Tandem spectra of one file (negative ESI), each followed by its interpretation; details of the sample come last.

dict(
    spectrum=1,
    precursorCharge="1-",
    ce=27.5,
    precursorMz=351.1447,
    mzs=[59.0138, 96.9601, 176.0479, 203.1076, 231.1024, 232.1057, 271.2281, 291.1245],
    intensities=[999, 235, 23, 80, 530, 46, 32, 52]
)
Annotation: Best ion formula, uncertain: C18H23O7-.
Chance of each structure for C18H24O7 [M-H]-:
CC(=O)OC1CC(OC(C)=O)C2(C)CC3=C(O)C(=O)OC3CC(C)C12, p=0.29
something else, p=0.71

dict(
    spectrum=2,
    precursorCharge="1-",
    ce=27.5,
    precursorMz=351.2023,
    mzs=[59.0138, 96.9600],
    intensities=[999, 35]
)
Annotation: Ion formula C16H31O8-; adduct and structure open.

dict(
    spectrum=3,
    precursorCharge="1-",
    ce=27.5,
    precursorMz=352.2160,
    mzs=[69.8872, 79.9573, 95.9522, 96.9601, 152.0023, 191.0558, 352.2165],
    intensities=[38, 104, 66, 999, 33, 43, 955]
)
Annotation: Likely formula C16H35NO5S ([M-H]-, ion C16H34NO5S-). Class: Organic sulfuric acids and derivatives.
Chance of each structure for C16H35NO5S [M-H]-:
CCCCCCCCCCCCN(CCO)CCOS(=O)(=O)O (in silico), p=0.20
something else, p=0.80

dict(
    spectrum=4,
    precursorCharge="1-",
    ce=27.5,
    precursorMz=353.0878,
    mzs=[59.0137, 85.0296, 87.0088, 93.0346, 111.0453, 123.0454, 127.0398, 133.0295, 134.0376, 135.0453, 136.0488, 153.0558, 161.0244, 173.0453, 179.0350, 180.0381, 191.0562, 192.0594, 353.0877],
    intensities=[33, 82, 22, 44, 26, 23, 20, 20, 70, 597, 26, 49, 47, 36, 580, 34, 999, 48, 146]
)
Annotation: Assigned ions: 191.0562 C7H11O6-, 179.0350 C9H7O4-, 135.0453 C8H7O2-. Neutral formula C16H18O9 ([M-H]-); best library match Chlorogenic Acid, SMILES O=C(C=Cc1ccc(O)c(O)c1)OC1CC(O)(C(=O)O)CC(O)C1O. No standard was run, so an isomer is possible. Compound class: Organooxygen compounds.

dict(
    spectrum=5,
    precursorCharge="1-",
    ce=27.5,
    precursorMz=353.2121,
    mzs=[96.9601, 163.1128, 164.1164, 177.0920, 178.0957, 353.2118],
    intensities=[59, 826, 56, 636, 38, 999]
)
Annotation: Likely formula C23H30O3 ([M-H]-, ion C23H29O3-). Class: Benzene and substituted derivatives.
Chance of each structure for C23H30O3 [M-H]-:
Cc1cc(Cc2cc(C)cc(C(C)(C)C=O)c2O)c(O)c(C(C)(C)C)c1 (in silico), p=0.10
Cc1cc(C(C)(C)C)cc(Cc2cc(C(C)(C)C)cc(C=O)c2O)c1O, p=0.09
Cc1cc(Cc2cc(C=O)cc(C(C)(C)C)c2O)c(O)c(C(C)(C)C)c1 (in silico), p=0.04
bis(3-tert-butyl-2-hydroxy-5-methylphenyl)methanone, Cc1cc(C(=O)c2cc(C)cc(C(C)(C)C)c2O)c(O)c(C(C)(C)C)c1, p=0.03
something else, p=0.74

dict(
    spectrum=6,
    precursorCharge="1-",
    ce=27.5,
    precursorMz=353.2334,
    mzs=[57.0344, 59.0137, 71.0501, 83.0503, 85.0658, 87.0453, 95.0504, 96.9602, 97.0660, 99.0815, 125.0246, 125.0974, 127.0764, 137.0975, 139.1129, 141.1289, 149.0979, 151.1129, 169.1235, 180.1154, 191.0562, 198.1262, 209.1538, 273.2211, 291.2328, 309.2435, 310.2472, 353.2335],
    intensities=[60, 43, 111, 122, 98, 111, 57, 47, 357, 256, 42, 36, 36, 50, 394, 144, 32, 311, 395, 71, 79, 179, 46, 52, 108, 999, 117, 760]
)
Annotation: Likely formula C20H34O5 ([M-H]-, ion C20H33O5-).
Chance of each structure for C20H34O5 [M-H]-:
CCC(C=CC(C)=O)CCCC1(CC)CC(CC)C(CC(=O)O)OO1, p=0.16
something else, p=0.84

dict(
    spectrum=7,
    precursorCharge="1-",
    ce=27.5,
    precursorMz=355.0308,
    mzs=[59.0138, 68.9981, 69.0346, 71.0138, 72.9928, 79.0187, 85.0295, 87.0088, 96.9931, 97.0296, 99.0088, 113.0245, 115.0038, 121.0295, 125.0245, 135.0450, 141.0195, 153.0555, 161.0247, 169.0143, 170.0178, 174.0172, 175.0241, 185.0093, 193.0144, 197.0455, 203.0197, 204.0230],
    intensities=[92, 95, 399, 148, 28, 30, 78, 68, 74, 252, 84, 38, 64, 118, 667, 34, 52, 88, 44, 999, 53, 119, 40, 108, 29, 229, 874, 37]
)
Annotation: Likely formula C14H12O11 ([M-H]-, ion C14H11O11-).
Chance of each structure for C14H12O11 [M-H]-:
O=C(O)C1=CC(OC(=O)c2cc(O)c(O)c(O)c2)C(O)C(C(=O)O)O1 (in silico), p=0.07
O=C(O)C1=CC(O)C(OC(=O)c2cc(O)c(O)c(O)c2)C(C(=O)O)O1 (in silico), p=0.04
something else, p=0.89

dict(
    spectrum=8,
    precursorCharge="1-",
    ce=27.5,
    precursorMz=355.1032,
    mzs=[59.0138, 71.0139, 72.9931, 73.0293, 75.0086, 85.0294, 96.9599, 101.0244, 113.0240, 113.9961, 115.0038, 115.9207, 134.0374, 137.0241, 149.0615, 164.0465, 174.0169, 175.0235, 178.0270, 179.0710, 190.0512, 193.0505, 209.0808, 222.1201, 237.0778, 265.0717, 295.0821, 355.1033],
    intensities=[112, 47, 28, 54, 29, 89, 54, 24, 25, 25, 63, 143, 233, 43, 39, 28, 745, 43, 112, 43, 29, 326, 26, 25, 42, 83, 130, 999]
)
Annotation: Ion formula C16H19O9-; adduct and structure open.

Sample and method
Study organism: Calliandra haematocephala
Acquired on: Q Exactive
Data set: Reference metabolome of Calliandra haematocephala, several tissues, redundant spectra removed
